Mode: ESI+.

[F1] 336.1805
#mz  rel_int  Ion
72.0450  11  C3H6NO+
74.0971  12  C4H12N+
80.0501  47  C5H6N+
95.0860  100  C7H11+
122.0603  25  C7H8NO+
140.0704  27  C7H10NO2+
145.1013  99  C11H13+
155.1066  12  C9H15O2+
157.1013  37  C12H13+
173.0963  44  C12H13O+
182.0818  13  C9H12NO3+
185.0962  23  C13H13O+
201.0910  44  C13H13O2+
202.1226  31  C13H16NO+
205.1221  23  C13H17O2+
217.1223  33  C14H17O2+
234.1487  33  C14H20NO2+
244.1331  13  C15H18NO2+ (loss of C3H8O3)
262.1439  87  C15H20NO3+ (loss of C3H6O2)
276.1595  66  C16H22NO3+ (loss of C2H4O2)
294.1702  33  C16H24NO4+ (loss of C2H2O)
336.1838  20  C18H26NO5+ precursor
Annotation: Ion formula C18H26NO5+; adduct and structure open. RT = 442 s

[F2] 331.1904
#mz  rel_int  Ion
59.0499  11  C3H7O+
107.0861  8  C8H11+
145.0651  9  C10H9O+
157.1011  11  C12H13+
169.1011  8  C13H13+
171.0806  14  C12H11O+
183.1172  10  C14H15+
185.0965  8  C13H13O+
197.1331  9  C15H17+
203.1067  100  C13H15O2+
211.1114  13  C15H15O+
215.1066  15  C14H15O2+
225.1273  11  C16H17O+
227.1439  10  C16H19O+
229.1228  9  C15H17O2+
257.1177  9  C16H17O3+ (loss of C4H10O)
267.1744  9  C19H23O+ (loss of CH2O2 + H2O)
271.0976  8
271.1329  12  C17H19O3+ (loss of C3H8O)
285.1854  14  C19H25O2+ (loss of CH2O2)
313.1801  11  C20H25O3+ (loss of H2O)
331.1909  53  C20H27O4+ precursor
Annotation: C20H27O4+; most likely C20H26O4 as [M+H]+. No structure assigned. RT = 445 s.
Structure candidates for C20H26O4 [M+H]+, most likely first: 15-Hydroxy-7-oxodehydroabietic acid, CC(C)(O)c1ccc2c(c1)C(=O)CC1C(C)(C(=O)O)CCCC21C: 0.27 | not listed: 0.73

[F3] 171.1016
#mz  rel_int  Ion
55.0186  6  C3H3O+
55.0549  51  C4H7+
69.0705  33  C5H9+
72.0450  19
83.0861  100  C6H11+ (loss of C3H4O3)
89.0715  22
93.0704  9  C7H9+ (loss of C2H6O3)
97.0652  4  C6H9O+ (loss of C3H6O2)
111.0807  17  C7H11O+ (loss of C2H4O2)
143.0856  7
156.0933  9
Annotation: Ion formula C9H15O3+; adduct and structure open. RT = 446 s

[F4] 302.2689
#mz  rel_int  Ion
56.0502  6  C3H6N+
57.0706  7  C4H9+
71.0860  4  C5H11+
74.0607  24  C3H8NO+
88.0762  69  C4H10NO+
116.0711  7  C5H10NO2+
134.0811  9  C5H12NO3+
241.2361  14
242.2478  51  C15H32NO+ (loss of C2H4O2)
284.2596  6  C17H34NO2+ (loss of H2O)
302.2690  100  C17H36NO3+ precursor
Annotation: Ion formula C17H36NO3+; adduct and structure open. Class: Carboxylic acids and derivatives. RT = 452 s

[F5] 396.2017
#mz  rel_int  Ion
57.0706  10  C4H9+
74.0970  100  C4H12N+
80.0500  6  C5H6N+
95.0860  33  C7H11+
123.0809  9  C8H11O+
145.1010  6  C11H13+
155.1061  6
157.1014  10  C12H13+
166.0864  6  C9H12NO2+
185.0961  13  C13H13O+
202.1223  33  C13H16NO+
206.0783  23
213.0910  8  C14H13O2+
230.1183  14  C14H16NO2+
234.1484  13
241.0852  12
244.1330  17  C15H18NO2+
245.1171  23  C15H17O3+
262.1438  23  C15H20NO3+
294.1720  14
304.1564  8
354.1897  17
Annotation: Ion formula C20H30NO7+; adduct and structure open. Class: Carboxylic acids and derivatives. RT = 454 s

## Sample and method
Source given for the study: environmental samples
Mass spectrometer: Q Exactive HF
Preparation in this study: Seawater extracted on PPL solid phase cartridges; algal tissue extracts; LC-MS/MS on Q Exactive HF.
Run details: water position: Mid_water; extract: PPL solid phase extraction; material: seawater dissolved organic matter; setting: kelp forest site 2
Dataset: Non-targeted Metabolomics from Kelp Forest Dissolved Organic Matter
